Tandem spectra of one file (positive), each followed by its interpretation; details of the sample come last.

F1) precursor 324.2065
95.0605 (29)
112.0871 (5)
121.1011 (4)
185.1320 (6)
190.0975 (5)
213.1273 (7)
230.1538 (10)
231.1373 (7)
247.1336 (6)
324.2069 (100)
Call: Composition C20H26N3O+; not identified further. Elutes at 436 s.
Fragment ions: m/z 95.0605 C5H7N2+; m/z 112.0871 C5H10N3+; m/z 185.1320 C14H17+; m/z 190.0975 C10H12N3O+; m/z 213.1273 C15H17O+; m/z 230.1538 C15H20NO+; m/z 231.1373 C13H17N3O+•; m/z 324.2069 C20H26N3O+ precursor

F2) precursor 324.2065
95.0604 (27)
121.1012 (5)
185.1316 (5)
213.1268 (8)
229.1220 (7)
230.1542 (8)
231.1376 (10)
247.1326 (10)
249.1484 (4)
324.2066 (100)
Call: Composition C20H26N3O+; not identified further. Elutes at 438 s.
Fragment ions: m/z 95.0604 C5H7N2+; m/z 185.1316 C14H17+; m/z 213.1268 C15H17O+; m/z 230.1542 C15H20NO+; m/z 324.2066 C20H26N3O+ precursor

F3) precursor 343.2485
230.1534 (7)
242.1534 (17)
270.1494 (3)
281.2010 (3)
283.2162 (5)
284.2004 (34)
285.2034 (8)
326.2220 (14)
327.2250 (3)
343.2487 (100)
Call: Ion C20H31N4O+, likely [M+H]+ of C20H30N4O; structure open. Elutes at 436 s.
Fragment ions: m/z 230.1534 C15H20NO+; m/z 242.1534 C16H20NO+; m/z 281.2010 C19H25N2+; m/z 283.2162 C19H27N2+; m/z 284.2004 C19H26NO+; m/z 326.2220 C20H28N3O+; m/z 343.2487 C20H31N4O+ precursor

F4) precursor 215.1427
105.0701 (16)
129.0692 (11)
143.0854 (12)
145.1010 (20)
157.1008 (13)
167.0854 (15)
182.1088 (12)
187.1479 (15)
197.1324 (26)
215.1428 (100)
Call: Composition C15H19O+; not identified further. Elutes at 441 s.
Fragment ions: m/z 105.0701 C8H9+; m/z 129.0692 C10H9+; m/z 143.0854 C11H11+; m/z 145.1010 C11H13+; m/z 157.1008 C12H13+; m/z 167.0854 C13H11+; m/z 182.1088 C14H14+•; m/z 187.1479 C14H19+; m/z 197.1324 C15H17+; m/z 215.1428 C15H19O+ precursor

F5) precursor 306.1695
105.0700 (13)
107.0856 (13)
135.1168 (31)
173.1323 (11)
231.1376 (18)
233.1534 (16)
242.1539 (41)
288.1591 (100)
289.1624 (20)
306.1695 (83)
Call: Ion C17H24NO4+, likely [M+H]+ of C17H23NO4; structure open. Elutes at 441 s.
Fragment ions: m/z 105.0700 C8H9+; m/z 107.0856 C8H11+; m/z 173.1323 C13H17+; m/z 231.1376 C15H19O2+; m/z 233.1534 C15H21O2+; m/z 242.1539 C16H20NO+; m/z 288.1591 C17H22NO3+; m/z 306.1695 C17H24NO4+ precursor
Candidates for C17H23NO4 [M+H]+, with the chance of each: CC1=CC2CC3(O)C(=CC(=O)N3CC(=O)O)C(C)(C)C2CC1: 21%; none of these: 79%

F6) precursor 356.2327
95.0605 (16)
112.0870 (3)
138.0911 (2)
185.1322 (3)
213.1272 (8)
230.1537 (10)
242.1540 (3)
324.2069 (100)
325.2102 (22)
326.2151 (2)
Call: Ion C21H30N3O2+, likely [M+H]+ of C21H29N3O2; structure open. Elutes at 437 s.
Fragment ions: m/z 95.0605 C5H7N2+; m/z 213.1272 C15H17O+; m/z 230.1537 C15H20NO+; m/z 324.2069 C20H26N3O+

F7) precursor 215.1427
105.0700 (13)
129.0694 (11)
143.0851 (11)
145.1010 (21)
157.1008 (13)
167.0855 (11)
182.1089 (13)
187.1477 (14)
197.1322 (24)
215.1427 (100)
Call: Composition C15H19O+; not identified further. Elutes at 439 s.
Fragment ions: m/z 105.0700 C8H9+; m/z 129.0694 C10H9+; m/z 143.0851 C11H11+; m/z 145.1010 C11H13+; m/z 157.1008 C12H13+; m/z 167.0855 C13H11+; m/z 182.1089 C14H14+•; m/z 187.1477 C14H19+; m/z 197.1322 C15H17+; m/z 215.1427 C15H19O+ precursor

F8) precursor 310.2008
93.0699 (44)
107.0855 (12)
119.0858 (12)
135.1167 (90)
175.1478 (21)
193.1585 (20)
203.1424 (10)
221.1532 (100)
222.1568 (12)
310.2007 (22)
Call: Composition C17H28NO4+; not identified further. Elutes at 434 s.
Fragment ions: m/z 93.0699 C7H9+; m/z 107.0855 C8H11+; m/z 119.0858 C9H11+; m/z 175.1478 C13H19+; m/z 193.1585 C13H21O+; m/z 203.1424 C14H19O+; m/z 221.1532 C14H21O2+; m/z 310.2007 C17H28NO4+ precursor

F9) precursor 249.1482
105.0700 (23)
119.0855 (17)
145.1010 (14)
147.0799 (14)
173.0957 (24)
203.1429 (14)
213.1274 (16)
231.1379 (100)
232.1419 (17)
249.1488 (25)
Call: Composition C15H21O3+; not identified further. Elutes at 441 s.
Fragment ions: m/z 105.0700 C8H9+; m/z 119.0855 C9H11+; m/z 145.1010 C11H13+; m/z 147.0799 C10H11O+; m/z 173.0957 C12H13O+; m/z 203.1429 C14H19O+; m/z 213.1274 C15H17O+; m/z 231.1379 C15H19O2+; m/z 249.1488 C15H21O3+ precursor

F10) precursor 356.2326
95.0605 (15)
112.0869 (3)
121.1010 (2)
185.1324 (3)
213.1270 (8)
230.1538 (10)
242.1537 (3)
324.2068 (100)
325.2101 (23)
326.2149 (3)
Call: Ion C21H30N3O2+, likely [M+H]+ of C21H29N3O2; structure open. Elutes at 439 s.
Fragment ions: m/z 95.0605 C5H7N2+; m/z 213.1270 C15H17O+; m/z 230.1538 C15H20NO+; m/z 324.2068 C20H26N3O+

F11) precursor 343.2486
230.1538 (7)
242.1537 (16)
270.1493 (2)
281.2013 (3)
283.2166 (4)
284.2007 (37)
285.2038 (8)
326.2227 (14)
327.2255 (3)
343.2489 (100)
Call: Ion C20H31N4O+, likely [M+H]+ of C20H30N4O; structure open. Elutes at 437 s.
Fragment ions: m/z 230.1538 C15H20NO+; m/z 242.1537 C16H20NO+; m/z 281.2013 C19H25N2+; m/z 283.2166 C19H27N2+; m/z 284.2007 C19H26NO+; m/z 326.2227 C20H28N3O+; m/z 343.2489 C20H31N4O+ precursor

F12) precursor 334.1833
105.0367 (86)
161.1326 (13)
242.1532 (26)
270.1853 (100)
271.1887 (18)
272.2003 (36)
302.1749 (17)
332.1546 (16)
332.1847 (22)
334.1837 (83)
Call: Composition C19H28NO2S+; not identified further. This ion alone may not settle the call. Elutes at 440 s.
Fragment ions: m/z 105.0367 C4H9OS+; m/z 161.1326 C12H17+; m/z 242.1532 C16H20NO+; m/z 270.1853 C18H24NO+; m/z 272.2003 C18H26NO+; m/z 334.1837 C19H28NO2S+ precursor

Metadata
Sample origin: Dysidea (sponge)
Run details: setting: Solomon Islands; extract: dichloromethane-methanol (1:1); material: frozen sponge tissue; method: C18 reversed phase, positive ESI, Bruker ImpactII Qq-TOF
Dataset: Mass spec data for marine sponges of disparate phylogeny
